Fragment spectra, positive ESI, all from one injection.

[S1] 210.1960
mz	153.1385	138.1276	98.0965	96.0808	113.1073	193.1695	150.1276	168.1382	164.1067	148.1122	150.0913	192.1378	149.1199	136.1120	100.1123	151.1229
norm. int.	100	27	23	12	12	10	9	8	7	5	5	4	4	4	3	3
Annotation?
Ion C12H24N3+, likely [M+H]+ of C12H23N3; structure open. Confidence 0.85. Eluted at 64.9 min.
Assigned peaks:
193.1695 = C12H21N2+ (NH3 lost)
153.1385 = C9H17N2+ (C3H7N lost)
150.1276 = C10H16N+ (C2H8N2 lost)
138.1276 = C9H16N+ (C3H8N2 lost)
136.1120 = C9H14N+ (C3H10N2 lost)
113.1073 = C6H13N2+ (C6H11N lost)
98.0965 = C6H12N+ (C6H12N2 lost)
96.0808 = C6H10N+ (C6H14N2 lost)

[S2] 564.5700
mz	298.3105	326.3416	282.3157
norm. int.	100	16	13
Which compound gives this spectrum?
Ion formula C37H74NO2+; adduct and structure open. Confidence 0.98. Eluted at 68.9 min.
Assigned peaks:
326.3416 = C21H44NO+
298.3105 = C19H40NO+
282.3157 = C19H40N+

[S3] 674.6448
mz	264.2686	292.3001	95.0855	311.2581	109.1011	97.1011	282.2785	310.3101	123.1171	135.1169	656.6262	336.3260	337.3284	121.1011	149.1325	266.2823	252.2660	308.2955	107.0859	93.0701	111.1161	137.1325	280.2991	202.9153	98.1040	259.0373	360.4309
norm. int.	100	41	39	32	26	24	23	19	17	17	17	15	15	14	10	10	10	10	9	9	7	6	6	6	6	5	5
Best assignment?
Fragments are those of a ceramide. Mass fits Cer 44:3;O2, C44H83NO3, as [M+H]+. Eluted at 64.7 min.
Assigned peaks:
336.3260 = C22H42NO+
311.2581 = C19H35O3+
310.3101 = C20H40NO+
308.2955 = C20H38NO+
292.3001 = C20H38N+
282.2785 = C18H36NO+
280.2991 = C19H38N+
266.2823 = C18H36N+
264.2686 = C18H34N+
149.1325 = C11H17+
137.1325 = C10H17+
135.1169 = C10H15+
123.1171 = C9H15+
121.1011 = C9H13+
111.1161 = C8H15+
109.1011 = C8H13+
107.0859 = C8H11+
97.1011 = C7H13+
95.0855 = C7H11+
93.0701 = C7H9+

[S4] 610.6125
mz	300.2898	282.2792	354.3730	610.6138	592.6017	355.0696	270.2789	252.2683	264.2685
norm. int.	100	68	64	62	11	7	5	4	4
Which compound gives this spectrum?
[M+H]+ of Cer 39:0;O2, C39H79NO3. Confidence 0.93. Eluted at 66.5 min.
Assigned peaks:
610.6138 = C39H80NO3+ precursor
592.6017 = C39H78NO2+ (H2O lost)
354.3730 = C23H48NO+
300.2898 = C18H38NO2+
282.2792 = C18H36NO+
270.2789 = C17H36NO+

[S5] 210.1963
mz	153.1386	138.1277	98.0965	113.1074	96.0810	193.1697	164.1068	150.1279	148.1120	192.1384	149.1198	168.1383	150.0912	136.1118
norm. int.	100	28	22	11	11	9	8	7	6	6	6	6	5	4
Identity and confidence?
Ion C12H24N3+, likely [M+H]+ of C12H23N3; structure open. Confidence 0.85. Eluted at 66.9 min.
Assigned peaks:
193.1697 = C12H21N2+ (NH3 lost)
153.1386 = C9H17N2+ (C3H7N lost)
150.1279 = C10H16N+ (C2H8N2 lost)
138.1277 = C9H16N+ (C3H8N2 lost)
113.1074 = C6H13N2+ (C6H11N lost)
98.0965 = C6H12N+ (C6H12N2 lost)
96.0810 = C6H10N+ (C6H14N2 lost)

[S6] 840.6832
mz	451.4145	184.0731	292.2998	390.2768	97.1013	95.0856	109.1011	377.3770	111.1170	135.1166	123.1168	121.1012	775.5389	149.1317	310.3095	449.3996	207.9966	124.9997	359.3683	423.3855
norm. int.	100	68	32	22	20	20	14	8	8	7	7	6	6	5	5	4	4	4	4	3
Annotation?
Ion formula C49H95NO7P+; adduct and structure open. Likely class: Glycerophospholipids. Confidence 0.97. Eluted at 67.0 min.
Assigned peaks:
451.4145 = C29H55O3+
377.3770 = C26H49O+
310.3095 = C20H40NO+
292.2998 = C20H38N+
184.0731 = C5H15NO4P+
149.1317 = C11H17+
135.1166 = C10H15+
123.1168 = C9H15+
121.1012 = C9H13+
111.1170 = C8H15+
109.1011 = C8H13+
97.1013 = C7H13+
95.0856 = C7H11+

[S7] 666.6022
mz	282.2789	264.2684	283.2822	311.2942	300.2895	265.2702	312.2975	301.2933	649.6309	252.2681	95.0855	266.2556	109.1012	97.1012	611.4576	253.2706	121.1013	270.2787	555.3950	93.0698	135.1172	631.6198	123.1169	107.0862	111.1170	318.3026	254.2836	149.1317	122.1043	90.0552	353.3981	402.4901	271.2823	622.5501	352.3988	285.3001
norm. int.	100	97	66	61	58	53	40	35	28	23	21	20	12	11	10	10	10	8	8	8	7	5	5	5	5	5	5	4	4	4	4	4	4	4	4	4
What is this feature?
Ion formula C41H80NO5+; adduct and structure open. Confidence 0.93. Eluted at 64.5 min.
Assigned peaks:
318.3026 = C18H40NO3+
311.2942 = C20H39O2+
300.2895 = C18H38NO2+
282.2789 = C18H36NO+
270.2787 = C17H36NO+
264.2684 = C18H34N+
254.2836 = C17H36N+
252.2681 = C17H34N+
149.1317 = C11H17+
135.1172 = C10H15+
123.1169 = C9H15+
121.1013 = C9H13+
111.1170 = C8H15+
109.1012 = C8H13+
107.0862 = C8H11+
97.1012 = C7H13+
95.0855 = C7H11+
93.0698 = C7H9+

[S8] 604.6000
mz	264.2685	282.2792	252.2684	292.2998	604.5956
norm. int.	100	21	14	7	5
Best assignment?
[M+H-H2O]+ of Cer 18:1;O2/22:0, C40H79NO3 (rule-based lipid annotation). Eluted at 64.3 min.
Assigned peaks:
604.5956 = C40H78NO2+ precursor
292.2998 = C20H38N+
282.2792 = C18H36NO+
264.2685 = C18H34N+
252.2684 = C17H34N+

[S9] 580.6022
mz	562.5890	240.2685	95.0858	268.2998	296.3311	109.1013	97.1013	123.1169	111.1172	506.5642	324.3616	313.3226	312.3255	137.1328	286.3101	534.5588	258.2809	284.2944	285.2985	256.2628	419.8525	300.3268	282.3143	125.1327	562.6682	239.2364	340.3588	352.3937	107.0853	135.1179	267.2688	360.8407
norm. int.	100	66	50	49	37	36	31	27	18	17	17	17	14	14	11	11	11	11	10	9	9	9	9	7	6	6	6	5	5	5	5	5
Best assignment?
Ion C38H78NO2+, likely [M+H]+ of C38H77NO2; structure open. Confidence 0.98. Eluted at 65.0 min.
Assigned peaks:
562.5890 = C38H76NO+ (H2O lost)
534.5588 = C36H72NO+ (C2H6O lost)
506.5642 = C35H72N+ (C3H6O2 lost)
352.3937 = C24H50N+
340.3588 = C22H46NO+
324.3616 = C22H46N+
312.3255 = C20H42NO+
300.3268 = C19H42NO+
296.3311 = C20H42N+
286.3101 = C18H40NO+
284.2944 = C18H38NO+
282.3143 = C19H40N+
268.2998 = C18H38N+
267.2688 = C18H35O+
258.2809 = C16H36NO+
256.2628 = C16H34NO+
240.2685 = C16H34N+
239.2364 = C16H31O+
137.1328 = C10H17+
135.1179 = C10H15+
125.1327 = C9H17+
123.1169 = C9H15+
111.1172 = C8H15+
109.1013 = C8H13+
107.0853 = C8H11+
97.1013 = C7H13+
95.0858 = C7H11+

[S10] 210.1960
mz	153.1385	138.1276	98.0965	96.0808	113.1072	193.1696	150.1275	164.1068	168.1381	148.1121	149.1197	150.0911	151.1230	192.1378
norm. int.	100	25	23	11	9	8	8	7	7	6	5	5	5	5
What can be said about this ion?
Ion C12H24N3+, likely [M+H]+ of C12H23N3; structure open. Confidence 0.85. Eluted at 67.9 min.
Assigned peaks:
193.1696 = C12H21N2+ (NH3 lost)
153.1385 = C9H17N2+ (C3H7N lost)
151.1230 = C9H15N2+ (C3H9N lost)
150.1275 = C10H16N+ (C2H8N2 lost)
138.1276 = C9H16N+ (C3H8N2 lost)
113.1072 = C6H13N2+ (C6H11N lost)
98.0965 = C6H12N+ (C6H12N2 lost)
96.0808 = C6H10N+ (C6H14N2 lost)

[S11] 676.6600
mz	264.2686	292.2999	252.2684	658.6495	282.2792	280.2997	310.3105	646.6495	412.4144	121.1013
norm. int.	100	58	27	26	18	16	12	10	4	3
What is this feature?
[M+H]+ of Cer 44:2;O2, C44H85NO3 (rule-based lipid annotation). Eluted at 66.7 min.
Assigned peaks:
658.6495 = C44H84NO2+ (H2O lost)
646.6495 = C43H84NO2+ (CH2O lost)
310.3105 = C20H40NO+
292.2999 = C20H38N+
282.2792 = C18H36NO+
280.2997 = C19H38N+
264.2686 = C18H34N+
252.2684 = C17H34N+

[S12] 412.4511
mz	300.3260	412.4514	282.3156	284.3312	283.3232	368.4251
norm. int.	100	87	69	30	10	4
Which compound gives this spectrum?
Ion C27H58NO+, likely [M]+ of C27H58NO; structure open. Likely class: Organonitrogen compounds. Confidence 0.92. Eluted at 67.2 min.
Assigned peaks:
412.4514 = C27H58NO+ precursor
300.3260 = C19H42NO+ (C8H16 lost)
284.3312 = C19H42N+ (C8H16O lost)
282.3156 = C19H40N+ (C8H18O lost)

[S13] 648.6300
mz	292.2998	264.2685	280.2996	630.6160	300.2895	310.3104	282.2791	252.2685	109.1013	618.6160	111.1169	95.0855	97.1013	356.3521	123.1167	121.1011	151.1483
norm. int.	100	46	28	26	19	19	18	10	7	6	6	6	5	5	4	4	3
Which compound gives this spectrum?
Level 3: Cer 42:2;O2 | C42H81NO3 | [M+H]+. Eluted at 65.0 min.
Assigned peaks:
630.6160 = C42H80NO2+ (H2O lost)
618.6160 = C41H80NO2+ (CH2O lost)
356.3521 = C22H46NO2+
310.3104 = C20H40NO+
300.2895 = C18H38NO2+
292.2998 = C20H38N+
282.2791 = C18H36NO+
280.2996 = C19H38N+
264.2685 = C18H34N+
252.2685 = C17H34N+
123.1167 = C9H15+
121.1011 = C9H13+
111.1169 = C8H15+
109.1013 = C8H13+
97.1013 = C7H13+
95.0855 = C7H11+

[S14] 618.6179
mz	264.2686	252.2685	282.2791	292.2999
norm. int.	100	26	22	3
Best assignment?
[M+H-H2O]+ of Cer 18:1;O2/23:0, C41H81NO3 (rule-based lipid annotation). Double-bond positions are not determined. Eluted at 65.2 min.
Assigned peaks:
282.2791 = C18H36NO+
264.2686 = C18H34N+
252.2685 = C17H34N+

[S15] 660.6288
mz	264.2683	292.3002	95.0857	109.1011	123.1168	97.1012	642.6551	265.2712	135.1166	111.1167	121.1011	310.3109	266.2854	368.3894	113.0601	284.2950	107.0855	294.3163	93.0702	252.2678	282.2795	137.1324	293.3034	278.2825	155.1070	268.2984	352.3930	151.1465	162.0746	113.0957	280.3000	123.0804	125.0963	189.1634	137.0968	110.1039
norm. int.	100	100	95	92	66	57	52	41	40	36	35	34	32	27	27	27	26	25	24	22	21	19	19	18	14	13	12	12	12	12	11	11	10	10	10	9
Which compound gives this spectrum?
[M+H]+ of Cer 43:3;O2, C43H81NO3 (rule-based lipid annotation). Only the total of carbons and double bonds is known. Eluted at 67.2 min.
Assigned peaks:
368.3894 = C24H50NO+
352.3930 = C24H50N+
310.3109 = C20H40NO+
294.3163 = C20H40N+
292.3002 = C20H38N+
284.2950 = C18H38NO+
282.2795 = C18H36NO+
280.3000 = C19H38N+
278.2825 = C19H36N+
268.2984 = C18H38N+
266.2854 = C18H36N+
264.2683 = C18H34N+
252.2678 = C17H34N+
189.1634 = C14H21+
155.1070 = C9H15O2+
137.1324 = C10H17+
137.0968 = C9H13O+
135.1166 = C10H15+
125.0963 = C8H13O+
123.1168 = C9H15+
123.0804 = C8H11O+
121.1011 = C9H13+
113.0957 = C7H13O+
113.0601 = C6H9O2+
111.1167 = C8H15+
109.1011 = C8H13+
107.0855 = C8H11+
97.1012 = C7H13+
95.0857 = C7H11+
93.0702 = C7H9+

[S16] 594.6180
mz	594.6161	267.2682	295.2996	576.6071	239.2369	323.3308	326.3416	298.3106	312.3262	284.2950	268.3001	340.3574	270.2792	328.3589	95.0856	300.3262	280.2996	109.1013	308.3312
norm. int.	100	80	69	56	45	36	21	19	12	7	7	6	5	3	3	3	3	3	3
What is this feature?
Formula only (level 4): C39H79NO2, [M+H]+. Eluted at 65.2 min.
Assigned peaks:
594.6161 = C39H80NO2+ precursor
576.6071 = C39H78NO+ (H2O lost)
340.3574 = C22H46NO+
328.3589 = C21H46NO+
326.3416 = C21H44NO+
323.3308 = C22H43O+
312.3262 = C20H42NO+
298.3106 = C19H40NO+
295.2996 = C20H39O+
284.2950 = C18H38NO+
270.2792 = C17H36NO+
268.3001 = C18H38N+
267.2682 = C18H35O+
239.2369 = C16H31O+

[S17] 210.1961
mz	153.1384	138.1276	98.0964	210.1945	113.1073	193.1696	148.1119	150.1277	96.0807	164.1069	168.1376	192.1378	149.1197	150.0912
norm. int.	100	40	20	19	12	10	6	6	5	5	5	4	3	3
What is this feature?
Ion C12H24N3+, likely [M+H]+ of C12H23N3; structure open. Confidence 0.85. Eluted at 65.9 min.
Assigned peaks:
210.1945 = C12H24N3+ precursor
193.1696 = C12H21N2+ (NH3 lost)
153.1384 = C9H17N2+ (C3H7N lost)
150.1277 = C10H16N+ (C2H8N2 lost)
138.1276 = C9H16N+ (C3H8N2 lost)
113.1073 = C6H13N2+ (C6H11N lost)
98.0964 = C6H12N+ (C6H12N2 lost)
96.0807 = C6H10N+ (C6H14N2 lost)

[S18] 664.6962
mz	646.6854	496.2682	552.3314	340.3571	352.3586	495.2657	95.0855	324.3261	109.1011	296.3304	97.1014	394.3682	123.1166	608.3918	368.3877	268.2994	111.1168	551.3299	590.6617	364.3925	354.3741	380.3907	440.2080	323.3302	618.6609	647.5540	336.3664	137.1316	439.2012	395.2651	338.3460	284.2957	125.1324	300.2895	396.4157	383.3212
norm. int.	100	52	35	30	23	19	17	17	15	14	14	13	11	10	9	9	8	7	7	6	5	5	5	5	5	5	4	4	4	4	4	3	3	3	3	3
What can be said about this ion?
Ion C44H90NO2+, likely [M+H]+ of C44H89NO2; structure open. Confidence 0.91. Eluted at 68.6 min.
Assigned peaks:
646.6854 = C44H88NO+ (H2O lost)
590.6617 = C41H84N+ (C3H6O2 lost)
380.3907 = C25H50NO+
368.3877 = C24H50NO+
364.3925 = C25H50N+
354.3741 = C23H48NO+
352.3586 = C23H46NO+
340.3571 = C22H46NO+
324.3261 = C21H42NO+
323.3302 = C22H43O+
296.3304 = C20H42N+
268.2994 = C18H38N+
137.1316 = C10H17+
123.1166 = C9H15+
111.1168 = C8H15+
109.1011 = C8H13+
97.1014 = C7H13+
95.0855 = C7H11+

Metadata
Organism: Homo sapiens
Acquired on: LTQ Orbitrap Velos
Material: primary human airway epithelial cells
Extract: MPLEx chloroform/methanol, organic phase
Time: 36 h
Method: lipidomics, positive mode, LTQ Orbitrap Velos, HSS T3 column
Treatment: mock infection
Data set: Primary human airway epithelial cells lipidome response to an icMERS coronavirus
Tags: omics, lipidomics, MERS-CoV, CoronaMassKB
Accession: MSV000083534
